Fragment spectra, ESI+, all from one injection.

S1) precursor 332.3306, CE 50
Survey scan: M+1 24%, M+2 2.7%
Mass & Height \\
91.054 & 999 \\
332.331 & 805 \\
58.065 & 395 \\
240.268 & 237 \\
[M]+ of C23H42N: Benzyl-dimethyl-tetradecylammonium, CCCCCCCCCCCCCC[N+](C)(C)Cc1ccccc1, or an isomer much like it. Likely class: Benzene and substituted derivatives. Estimated probability 0.97. Observed at 11 s.
Candidates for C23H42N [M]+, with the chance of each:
  Benzyl-dimethyl-tetradecylammonium, CCCCCCCCCCCCCC[N+](C)(C)Cc1ccccc1, p=0.97
  something else, p=0.03
Annotated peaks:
  58.065 C3H8N+
  91.054 C7H7+
  240.268 C16H34N+
  332.331 precursor

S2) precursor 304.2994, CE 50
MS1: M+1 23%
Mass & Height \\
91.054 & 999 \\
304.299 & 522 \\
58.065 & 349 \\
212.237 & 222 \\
Ion formula C21H38N+; adduct and structure open. Likely class: Benzene and substituted derivatives. Estimated probability 1.00. Observed at 11 s.
Annotated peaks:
  58.065 C3H8N+
  91.054 C7H7+
  212.237 C14H30N+
  304.299 precursor

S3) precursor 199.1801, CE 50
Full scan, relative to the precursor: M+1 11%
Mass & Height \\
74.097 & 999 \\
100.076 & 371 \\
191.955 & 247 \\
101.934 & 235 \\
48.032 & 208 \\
Ion formula C11H23N2O+; adduct and structure open. Likely class: Organic carbonic acids and derivatives. Estimated probability 0.93. Observed at 13 s.
Candidates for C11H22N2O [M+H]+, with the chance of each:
  3-cyclohexyl-1,1-diethylurea, CCN(CC)C(=O)NC1CCCCC1, p=0.37
  something else, p=0.63
Annotated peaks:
  74.097 C4H12N+
  100.076 C5H10NO+

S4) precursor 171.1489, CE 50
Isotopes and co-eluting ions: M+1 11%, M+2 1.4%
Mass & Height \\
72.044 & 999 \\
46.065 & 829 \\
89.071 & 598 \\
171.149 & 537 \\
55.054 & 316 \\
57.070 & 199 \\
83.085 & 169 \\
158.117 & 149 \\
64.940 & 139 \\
[M+H]+ of C9H18N2O: 3-Cyclohexyl-1,1-dimethylurea, CN(C)C(=O)NC1CCCCC1. Likely class: Organic carbonic acids and derivatives. Estimated probability 0.91. Observed at 17 s.
Candidates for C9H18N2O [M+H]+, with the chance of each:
  3-Cyclohexyl-1,1-dimethylurea, CN(C)C(=O)NC1CCCCC1, p=0.91
  something else, p=0.09
Annotated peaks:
  46.065 C2H8N+
  55.054 C4H7+
  57.070 C4H9+
  72.044 C3H6NO+
  83.085 C6H11+
  89.071 C3H9N2O+
  171.149 precursor

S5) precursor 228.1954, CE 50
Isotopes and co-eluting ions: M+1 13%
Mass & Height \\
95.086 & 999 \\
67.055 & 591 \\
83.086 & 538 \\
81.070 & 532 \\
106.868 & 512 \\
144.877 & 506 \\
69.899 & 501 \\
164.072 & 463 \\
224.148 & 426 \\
Ion formula C13H26NO2+; adduct and structure open. Estimated probability 0.97. Observed at 18 s.
Annotated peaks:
  67.055 C5H7+
  81.070 C6H9+
  83.086 C6H11+
  95.086 C7H11+

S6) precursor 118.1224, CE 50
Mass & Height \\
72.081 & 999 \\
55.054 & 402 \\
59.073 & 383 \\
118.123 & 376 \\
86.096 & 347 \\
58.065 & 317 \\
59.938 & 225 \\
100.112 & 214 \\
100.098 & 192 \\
Ion formula C6H16NO+; adduct and structure open. Likely class: Organonitrogen compounds. Estimated probability 1.00. Observed at 21 s.
Candidates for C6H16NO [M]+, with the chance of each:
  2-methylcholine, CC(O)C[N+](C)(C)C, p=0.10
  something else, p=0.90
Annotated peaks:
  55.054 C4H7+
  58.065 C3H8N+
  72.081 C4H10N+
  86.096 C5H12N+
  100.112 C6H14N+
  118.123 precursor

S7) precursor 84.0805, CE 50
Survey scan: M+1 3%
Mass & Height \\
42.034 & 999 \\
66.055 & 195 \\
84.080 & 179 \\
Ion formula C5H10N+; adduct and structure open. May be an in-source fragment. Estimated probability 0.99. Observed at 23 s.
Annotated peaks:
  42.034 C2H4N+
  84.080 precursor

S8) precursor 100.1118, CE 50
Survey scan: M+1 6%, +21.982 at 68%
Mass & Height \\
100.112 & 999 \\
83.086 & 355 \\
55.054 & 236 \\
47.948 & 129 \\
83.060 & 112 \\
Ion formula C6H14N+; adduct and structure open. Estimated probability 1.00. Observed at 24 s.
Annotated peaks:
  55.054 C4H7+
  83.086 C6H11+
  100.112 precursor

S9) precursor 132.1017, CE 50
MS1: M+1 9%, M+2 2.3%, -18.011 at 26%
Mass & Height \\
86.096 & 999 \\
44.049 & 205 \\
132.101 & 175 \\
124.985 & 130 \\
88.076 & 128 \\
C6H14NO2+; most likely C6H13NO2 as [M+H]+. No structure assigned. Likely class: Carboxylic acids and derivatives. Estimated probability 0.93. Observed at 28 s.
Candidates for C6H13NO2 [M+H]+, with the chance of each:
  Leucine, CC(C)CC(N)C(=O)O, p=0.34
  something else, p=0.66
Annotated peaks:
  44.049 C2H6N+
  86.096 C5H12N+
  88.076 C4H10NO+
  132.101 precursor

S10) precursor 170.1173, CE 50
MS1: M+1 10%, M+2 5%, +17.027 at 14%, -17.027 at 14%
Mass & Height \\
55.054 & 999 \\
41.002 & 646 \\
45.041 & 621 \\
Ion formula C9H16NO2+; adduct and structure open. Estimated probability 0.98. Observed at 29 s.
Annotated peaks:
  41.002 C2HO+
  55.054 C4H7+

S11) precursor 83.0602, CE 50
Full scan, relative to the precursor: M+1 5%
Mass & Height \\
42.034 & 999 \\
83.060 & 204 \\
Ion formula C4H7N2+; adduct and structure open. Estimated probability 1.00. Observed at 36 s.
Annotated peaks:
  42.034 C2H4N+
  83.060 precursor

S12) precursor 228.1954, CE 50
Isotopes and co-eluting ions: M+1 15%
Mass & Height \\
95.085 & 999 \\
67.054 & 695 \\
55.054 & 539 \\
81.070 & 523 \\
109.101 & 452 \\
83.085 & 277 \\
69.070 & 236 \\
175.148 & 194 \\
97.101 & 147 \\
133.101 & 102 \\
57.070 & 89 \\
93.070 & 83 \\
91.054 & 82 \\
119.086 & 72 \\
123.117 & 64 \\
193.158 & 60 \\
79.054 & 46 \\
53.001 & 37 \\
Ion formula C13H26NO2+; adduct and structure open. Estimated probability 1.00. Observed at 48 s.
Annotated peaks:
  55.054 C4H7+
  57.070 C4H9+
  67.054 C5H7+
  69.070 C5H9+
  79.054 C6H7+
  81.070 C6H9+
  83.085 C6H11+
  91.054 C7H7+
  93.070 C7H9+
  95.085 C7H11+
  97.101 C7H13+
  109.101 C8H13+
  119.086 C9H11+
  123.117 C9H15+
  133.101 C10H13+
  175.148 C13H19+
  193.158 C13H21O+

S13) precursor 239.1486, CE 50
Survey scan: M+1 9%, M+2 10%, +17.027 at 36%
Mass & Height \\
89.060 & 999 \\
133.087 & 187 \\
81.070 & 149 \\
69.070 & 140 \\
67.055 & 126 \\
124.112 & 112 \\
Ion formula C10H23O6+; adduct and structure open. Likely class: Organooxygen compounds. May be an in-source fragment. Estimated probability 1.00. Observed at 48 s.
Annotated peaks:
  67.055 C5H7+
  69.070 C5H9+
  81.070 C6H9+
  89.060 C4H9O2+
  133.087 C6H13O3+

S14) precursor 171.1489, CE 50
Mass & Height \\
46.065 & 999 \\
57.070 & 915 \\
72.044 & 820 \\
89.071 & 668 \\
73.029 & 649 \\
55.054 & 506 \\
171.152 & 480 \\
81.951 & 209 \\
C9H19N2O+; most likely C9H18N2O as [M+H]+. No structure assigned. Likely class: Organic carbonic acids and derivatives. Estimated probability 0.94. Observed at 49 s.
Candidates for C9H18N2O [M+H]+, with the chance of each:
  3-Cyclohexyl-1,1-dimethylurea, CN(C)C(=O)NC1CCCCC1, p=0.18
  something else, p=0.82
Annotated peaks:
  46.065 C2H8N+
  55.054 C4H7+
  57.070 C4H9+
  72.044 C3H6NO+
  89.071 C3H9N2O+

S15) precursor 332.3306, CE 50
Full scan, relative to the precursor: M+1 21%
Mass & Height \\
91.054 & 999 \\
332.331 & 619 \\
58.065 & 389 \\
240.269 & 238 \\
Ion formula C23H42N+; adduct and structure open. Likely class: Benzene and substituted derivatives. Estimated probability 1.00. Observed at 50 s.
Annotated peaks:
  58.065 C3H8N+
  91.054 C7H7+
  240.269 C16H34N+
  332.331 precursor

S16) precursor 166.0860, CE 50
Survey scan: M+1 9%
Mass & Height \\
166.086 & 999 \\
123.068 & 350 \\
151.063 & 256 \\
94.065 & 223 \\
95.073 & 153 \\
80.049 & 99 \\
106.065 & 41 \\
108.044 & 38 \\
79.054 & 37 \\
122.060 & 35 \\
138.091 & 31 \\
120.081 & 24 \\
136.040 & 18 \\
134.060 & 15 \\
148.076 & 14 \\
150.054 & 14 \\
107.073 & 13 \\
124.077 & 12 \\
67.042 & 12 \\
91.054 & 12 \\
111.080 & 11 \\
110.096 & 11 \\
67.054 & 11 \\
Ion formula C9H12NO2+; adduct and structure open. Estimated probability 0.99. Observed at 50 s.
Annotated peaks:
  79.054 C6H7+
  80.049 C5H6N+
  94.065 C6H8N+
  106.065 C7H8N+
  108.044 C6H6NO+
  120.081 C8H10N+
  122.060 C7H8NO+
  123.068 C7H9NO+•
  134.060 C8H8NO+
  136.040 C7H6NO2+
  138.091 C8H12NO+
  151.063 C8H9NO2+•
  166.086 precursor

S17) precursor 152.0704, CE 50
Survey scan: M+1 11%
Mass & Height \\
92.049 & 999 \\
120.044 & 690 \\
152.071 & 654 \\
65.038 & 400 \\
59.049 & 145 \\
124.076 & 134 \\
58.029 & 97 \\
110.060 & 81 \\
Ion formula C8H10NO2+; adduct and structure open. Estimated probability 1.00. Observed at 51 s.
Annotated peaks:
  58.029 C2H4NO+
  59.049 C3H7O+
  65.038 C5H5+
  92.049 C6H6N+
  110.060 C6H8NO+
  120.044 C7H6NO+
  124.076 C7H10NO+
  152.071 precursor

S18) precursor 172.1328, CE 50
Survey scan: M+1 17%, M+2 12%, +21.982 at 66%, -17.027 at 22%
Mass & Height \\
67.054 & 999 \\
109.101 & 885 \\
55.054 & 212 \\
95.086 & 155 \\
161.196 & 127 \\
Ion formula C9H18NO2+; adduct and structure open. Estimated probability 1.00. Observed at 52 s.
Annotated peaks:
  55.054 C4H7+
  67.054 C5H7+
  95.086 C7H11+
  109.101 C8H13+

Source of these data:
Acquired on: Thermo Orbitrap Exploris 240
This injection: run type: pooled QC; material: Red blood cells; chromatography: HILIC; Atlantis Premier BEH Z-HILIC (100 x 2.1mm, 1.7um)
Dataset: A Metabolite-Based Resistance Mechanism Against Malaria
